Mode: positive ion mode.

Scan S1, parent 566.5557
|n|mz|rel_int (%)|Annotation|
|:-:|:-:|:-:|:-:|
|1|82.066|7.8||
|2|247.244|10.0||
|3|264.269|59.4|C18H34N+|
|4|265.274|3.4||
|5|269.177|6.1||
|6|282.278|17.2|C18H36NO+|
|7|282.881|6.2||
|8|283.283|8.8||
|9|363.179|4.1||
|10|518.525|4.5||
|11|530.530|6.3|C36H68NO+ (2 H2O lost)|
|12|548.542|100.0|C36H70NO2+ (H2O lost)|
|13|549.280|4.1||
|14|549.542|24.7||
-> [M+H]+ of Cer 18:1;O2/18:0, C36H71NO3 (rule-based lipid annotation). It comes off at 6.8 min.

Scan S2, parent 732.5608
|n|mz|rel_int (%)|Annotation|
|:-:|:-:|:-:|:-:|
|1|81.067|3.4||
|2|115.074|11.0||
|3|184.073|18.2||
|4|263.122|3.4||
|5|339.292|3.7||
|6|591.533|100.0|C38H71O4+ (C2H8NO4P lost)|
|7|591.748|3.9||
|8|592.536|23.2||
|9|592.899|4.2||
|10|651.460|9.0||
|11|732.554|50.2|C40H79NO8P+ precursor|
-> Lipid: PE 35:1 (C40H78NO8P, [M+H]+). Sum composition; the individual chains are not resolved. It comes off at 6.7 min.

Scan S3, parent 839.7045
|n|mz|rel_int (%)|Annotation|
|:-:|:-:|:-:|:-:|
|1|86.095|14.6||
|2|184.073|100.0|C5H15NO4P+|
|3|258.228|11.6||
|4|275.240|12.8||
|5|276.242|3.4||
|6|277.212|13.2||
|7|371.096|10.9||
|8|641.596|7.1||
|9|642.623|3.4||
|10|659.615|11.6||
|11|697.509|3.6||
|12|754.359|5.0||
|13|822.683|32.2||
|14|836.817|4.0||
|15|839.695|92.1|C49H96N2O6P+ precursor|
-> [M+H]+ of SM 44:3;O2, C49H95N2O6P (rule-based lipid annotation). Sum composition; the individual chains are not resolved. It comes off at 7.1 min.

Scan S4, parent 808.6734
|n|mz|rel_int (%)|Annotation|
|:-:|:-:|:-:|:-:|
|1|124.999|9.6||
|2|147.998|9.6||
|3|184.075|9.8||
|4|185.075|7.8||
|5|264.268|9.3|C18H34N+|
|6|612.607|2.6|C42H78NO+ (C6H12O7 lost)|
|7|616.609|1.9||
|8|628.598|26.5||
|9|629.600|4.8||
|10|646.613|5.3|C42H80NO3+ (C6H10O5 lost)|
|11|667.605|16.8|C45H79O3+ (C3H11NO5 lost)|
|12|750.568|15.0||
|13|787.734|5.0||
|14|791.661|5.7|C48H89NO7+•|
|15|808.666|100.0|C48H90NO8+ precursor|
-> Head-group and chain ions give hexosylceramide: HexCer 18:1;O2/24:2, C48H89NO8, [M+H]+. It comes off at 7.0 min.

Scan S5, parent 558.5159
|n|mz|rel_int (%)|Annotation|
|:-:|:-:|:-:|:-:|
|1|89.060|7.4||
|2|137.132|21.4|C10H17+|
|3|211.207|15.2||
|4|240.238|5.2||
|5|285.242|100.0|C17H33O3+|
|6|285.883|3.8||
|7|313.275|88.2|C19H37O3+|
|8|313.779|9.5||
|9|523.473|41.1|C33H63O4+ (H2O + NH3 lost)|
-> Lipid: DG 14:0_16:0 (C33H64O5, [M+NH4]+). The spectrum gives chain length, not branching or attachment site. It comes off at 6.7 min.

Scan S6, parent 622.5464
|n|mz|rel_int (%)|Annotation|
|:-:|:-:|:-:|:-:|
|1|67.052|8.4||
|2|123.120|7.9||
|3|193.015|10.1||
|4|232.209|22.7||
|5|233.223|8.2||
|6|251.238|10.5|C17H31O+|
|7|292.234|10.8||
|8|299.259|15.1|C18H35O3+|
|9|325.273|77.8|C20H37O3+|
|10|326.278|20.6||
|11|327.285|10.0||
|12|335.259|22.1|C21H35O3+|
|13|337.274|100.0|C21H37O3+|
|14|339.287|9.8|C21H39O3+|
|15|340.288|10.3||
|16|587.504|87.5|C38H67O4+ (H2O + NH3 lost)|
|17|588.506|59.4||
|18|605.516|14.8|C38H69O5+ (NH3 lost)|
-> Lipid: DG 17:1_18:2 (C38H68O5, [M+NH4]+). It comes off at 6.7 min.

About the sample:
MS platform: 6560 Q-TOF LC/MS
Study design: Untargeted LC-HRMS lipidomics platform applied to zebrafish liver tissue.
Run details: run type: pooled QC
Study: Lipidomics of zebrafish liver tissues
